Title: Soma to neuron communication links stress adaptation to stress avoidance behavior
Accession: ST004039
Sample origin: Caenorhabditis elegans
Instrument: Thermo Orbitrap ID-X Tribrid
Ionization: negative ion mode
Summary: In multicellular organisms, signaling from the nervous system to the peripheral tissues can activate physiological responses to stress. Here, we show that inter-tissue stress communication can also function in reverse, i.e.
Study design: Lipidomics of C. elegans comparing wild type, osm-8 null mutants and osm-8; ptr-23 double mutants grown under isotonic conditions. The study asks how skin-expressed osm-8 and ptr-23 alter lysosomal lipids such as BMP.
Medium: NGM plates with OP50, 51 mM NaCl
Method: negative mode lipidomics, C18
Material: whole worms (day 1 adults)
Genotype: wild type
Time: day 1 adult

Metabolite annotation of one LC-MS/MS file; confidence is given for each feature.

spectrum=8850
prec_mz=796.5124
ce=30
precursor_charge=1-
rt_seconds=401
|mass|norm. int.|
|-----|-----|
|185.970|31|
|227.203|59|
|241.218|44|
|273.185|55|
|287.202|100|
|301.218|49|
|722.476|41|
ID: Level 3: PC 33:5 | C41H72NO8P | [M+CH3COO]-.
Peak assignments: m/z 227.203 C14H27O2-; m/z 273.185 C18H25O2-; m/z 287.202 C19H27O2-; m/z 301.218 C20H29O2-; m/z 722.476 C40H69NO8P- loss of C3H6O2

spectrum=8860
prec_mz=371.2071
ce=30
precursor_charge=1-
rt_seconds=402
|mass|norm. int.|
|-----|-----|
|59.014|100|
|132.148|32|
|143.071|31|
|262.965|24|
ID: The ion is C19H31O7-.
Peak assignments: m/z 59.014 C2H3O2-; m/z 143.071 C7H11O3-

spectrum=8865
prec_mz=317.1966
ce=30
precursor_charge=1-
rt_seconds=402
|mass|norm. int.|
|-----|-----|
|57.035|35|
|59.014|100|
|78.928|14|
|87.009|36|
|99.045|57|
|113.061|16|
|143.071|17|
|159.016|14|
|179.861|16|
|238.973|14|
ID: The ion is C16H29O6-.
Peak assignments: m/z 57.035 C3H5O-; m/z 59.014 C2H3O2-; m/z 87.009 C3H3O3-; m/z 99.045 C5H7O2-; m/z 113.061 C6H9O2-; m/z 143.071 C7H11O3-

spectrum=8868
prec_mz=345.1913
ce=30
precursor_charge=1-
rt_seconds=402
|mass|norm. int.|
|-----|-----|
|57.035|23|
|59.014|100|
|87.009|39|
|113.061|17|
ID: The ion is C17H29O7-.
Peak assignments: m/z 57.035 C3H5O-; m/z 59.014 C2H3O2-; m/z 87.009 C3H3O3-; m/z 113.061 C6H9O2-

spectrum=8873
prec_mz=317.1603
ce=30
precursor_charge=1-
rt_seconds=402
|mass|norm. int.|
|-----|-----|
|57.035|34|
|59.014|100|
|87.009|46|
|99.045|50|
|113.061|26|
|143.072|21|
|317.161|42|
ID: The ion is C15H25O7-.
Peak assignments: m/z 57.035 C3H5O-; m/z 59.014 C2H3O2-; m/z 87.009 C3H3O3-; m/z 99.045 C5H7O2-; m/z 113.061 C6H9O2-; m/z 143.072 C7H11O3-; m/z 317.161 C15H25O7- (precursor)

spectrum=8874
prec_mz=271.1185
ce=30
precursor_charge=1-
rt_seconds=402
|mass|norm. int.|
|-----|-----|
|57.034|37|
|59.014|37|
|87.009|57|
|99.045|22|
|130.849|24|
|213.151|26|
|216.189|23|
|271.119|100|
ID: The ion is C13H19O6-.
Peak assignments: m/z 57.034 C3H5O-; m/z 59.014 C2H3O2-; m/z 87.009 C3H3O3-; m/z 99.045 C5H7O2-; m/z 271.119 C13H19O6- (precursor)

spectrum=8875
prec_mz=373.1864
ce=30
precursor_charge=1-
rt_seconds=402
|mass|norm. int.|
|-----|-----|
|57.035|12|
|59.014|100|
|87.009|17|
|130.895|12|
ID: The ion is C18H29O8-.
Peak assignments: m/z 57.035 C3H5O-; m/z 59.014 C2H3O2-; m/z 87.009 C3H3O3-

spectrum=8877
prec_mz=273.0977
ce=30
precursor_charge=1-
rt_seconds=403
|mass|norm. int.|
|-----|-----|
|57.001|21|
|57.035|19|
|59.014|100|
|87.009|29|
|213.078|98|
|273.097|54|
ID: The ion is C12H17O7-.
Peak assignments: m/z 57.035 C3H5O-; m/z 59.014 C2H3O2-; m/z 87.009 C3H3O3-; m/z 213.078 C10H13O5- loss of C2H4O2; m/z 273.097 C12H17O7- (precursor)

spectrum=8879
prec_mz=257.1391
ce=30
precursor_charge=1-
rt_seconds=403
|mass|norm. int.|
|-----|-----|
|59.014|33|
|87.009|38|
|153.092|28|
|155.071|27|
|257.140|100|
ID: The ion is C13H21O5-.
Peak assignments: m/z 59.014 C2H3O2-; m/z 87.009 C3H3O3-; m/z 153.092 C9H13O2-; m/z 155.071 C8H11O3-; m/z 257.140 C13H21O5- (precursor)

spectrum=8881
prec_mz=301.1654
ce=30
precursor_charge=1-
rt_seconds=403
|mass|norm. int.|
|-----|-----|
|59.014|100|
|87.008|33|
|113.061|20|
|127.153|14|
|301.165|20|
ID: The ion is C15H25O6-.
Peak assignments: m/z 59.014 C2H3O2-; m/z 87.008 C3H3O3-; m/z 113.061 C6H9O2-; m/z 301.165 C15H25O6- (precursor)

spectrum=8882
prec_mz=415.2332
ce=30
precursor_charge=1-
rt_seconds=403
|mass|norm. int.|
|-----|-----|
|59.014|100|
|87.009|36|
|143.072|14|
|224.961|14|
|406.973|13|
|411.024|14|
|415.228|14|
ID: The ion is C21H35O8-.
Peak assignments: m/z 59.014 C2H3O2-; m/z 87.009 C3H3O3-; m/z 143.072 C7H11O3-

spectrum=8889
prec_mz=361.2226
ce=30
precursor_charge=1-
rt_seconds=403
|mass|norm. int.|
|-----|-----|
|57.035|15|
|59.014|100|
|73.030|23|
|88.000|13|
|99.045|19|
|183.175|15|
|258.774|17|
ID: The ion is C18H33O7-.
Peak assignments: m/z 57.035 C3H5O-; m/z 59.014 C2H3O2-; m/z 73.030 C3H5O2-; m/z 99.045 C5H7O2-; m/z 183.175 C12H23O-

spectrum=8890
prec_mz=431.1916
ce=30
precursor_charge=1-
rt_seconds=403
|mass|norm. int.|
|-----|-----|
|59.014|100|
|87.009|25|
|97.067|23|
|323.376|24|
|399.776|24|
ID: The ion is C20H31O10-.
Peak assignments: m/z 59.014 C2H3O2-; m/z 87.009 C3H3O3-

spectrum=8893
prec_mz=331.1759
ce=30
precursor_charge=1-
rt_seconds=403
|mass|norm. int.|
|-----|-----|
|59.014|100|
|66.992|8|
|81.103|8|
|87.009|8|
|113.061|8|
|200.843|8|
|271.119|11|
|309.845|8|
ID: The ion is C16H27O7-.
Peak assignments: m/z 59.014 C2H3O2-; m/z 87.009 C3H3O3-; m/z 113.061 C6H9O2-; m/z 271.119 C13H19O6- loss of C3H8O

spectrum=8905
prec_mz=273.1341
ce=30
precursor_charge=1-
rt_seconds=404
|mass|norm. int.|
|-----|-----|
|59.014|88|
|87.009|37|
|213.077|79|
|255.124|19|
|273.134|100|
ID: The ion is C13H21O6-.
Peak assignments: m/z 59.014 C2H3O2-; m/z 87.009 C3H3O3-; m/z 213.077 C10H13O5- loss of C3H8O; m/z 255.124 C13H19O5- loss of H2O; m/z 273.134 C13H21O6- (precursor)

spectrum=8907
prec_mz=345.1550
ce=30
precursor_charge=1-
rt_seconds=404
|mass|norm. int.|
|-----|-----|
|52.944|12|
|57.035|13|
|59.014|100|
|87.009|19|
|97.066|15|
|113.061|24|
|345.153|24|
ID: The ion is C16H25O8-.
Peak assignments: m/z 57.035 C3H5O-; m/z 59.014 C2H3O2-; m/z 87.009 C3H3O3-; m/z 97.066 C6H9O-; m/z 113.061 C6H9O2-; m/z 345.153 C16H25O8- (precursor)

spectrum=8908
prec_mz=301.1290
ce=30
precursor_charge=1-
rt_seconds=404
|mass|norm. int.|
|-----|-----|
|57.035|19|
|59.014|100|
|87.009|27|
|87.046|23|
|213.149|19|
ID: The ion is C14H21O7-.
Peak assignments: m/z 57.035 C3H5O-; m/z 59.014 C2H3O2-; m/z 87.009 C3H3O3-; m/z 87.046 C4H7O2-; m/z 213.149 C12H21O3- loss of C2O4

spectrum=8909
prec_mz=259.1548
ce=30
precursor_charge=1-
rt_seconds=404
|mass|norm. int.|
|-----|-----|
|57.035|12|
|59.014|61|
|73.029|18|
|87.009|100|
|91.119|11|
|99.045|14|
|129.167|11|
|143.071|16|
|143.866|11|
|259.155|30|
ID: The ion is C13H23O5-.
Peak assignments: m/z 57.035 C3H5O-; m/z 59.014 C2H3O2-; m/z 73.029 C3H5O2-; m/z 87.009 C3H3O3-; m/z 99.045 C5H7O2-; m/z 143.071 C7H11O3-; m/z 259.155 C13H23O5- (precursor)

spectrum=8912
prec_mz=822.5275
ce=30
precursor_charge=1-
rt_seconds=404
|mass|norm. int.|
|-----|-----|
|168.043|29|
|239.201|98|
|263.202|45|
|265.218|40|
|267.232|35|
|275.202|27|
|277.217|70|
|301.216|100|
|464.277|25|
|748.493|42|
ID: Fragments are those of a phosphatidylcholine. Mass fits PC 35:6, C43H74NO8P, as [M+CH3COO]-.
Peak assignments: m/z 168.043 C4H11NO4P-; m/z 239.201 C15H27O2-; m/z 263.202 C17H27O2-; m/z 265.218 C17H29O2-; m/z 267.232 C17H31O2-; m/z 275.202 C18H27O2-; m/z 277.217 C18H29O2-; m/z 464.277 C22H43NO7P-; m/z 748.493 C42H71NO8P- loss of C3H6O2

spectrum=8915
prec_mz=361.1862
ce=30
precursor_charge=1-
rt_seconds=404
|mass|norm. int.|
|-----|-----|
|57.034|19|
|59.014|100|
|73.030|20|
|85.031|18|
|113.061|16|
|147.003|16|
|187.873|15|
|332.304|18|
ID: The ion is C17H29O8-.
Peak assignments: m/z 57.034 C3H5O-; m/z 59.014 C2H3O2-; m/z 73.030 C3H5O2-; m/z 113.061 C6H9O2-
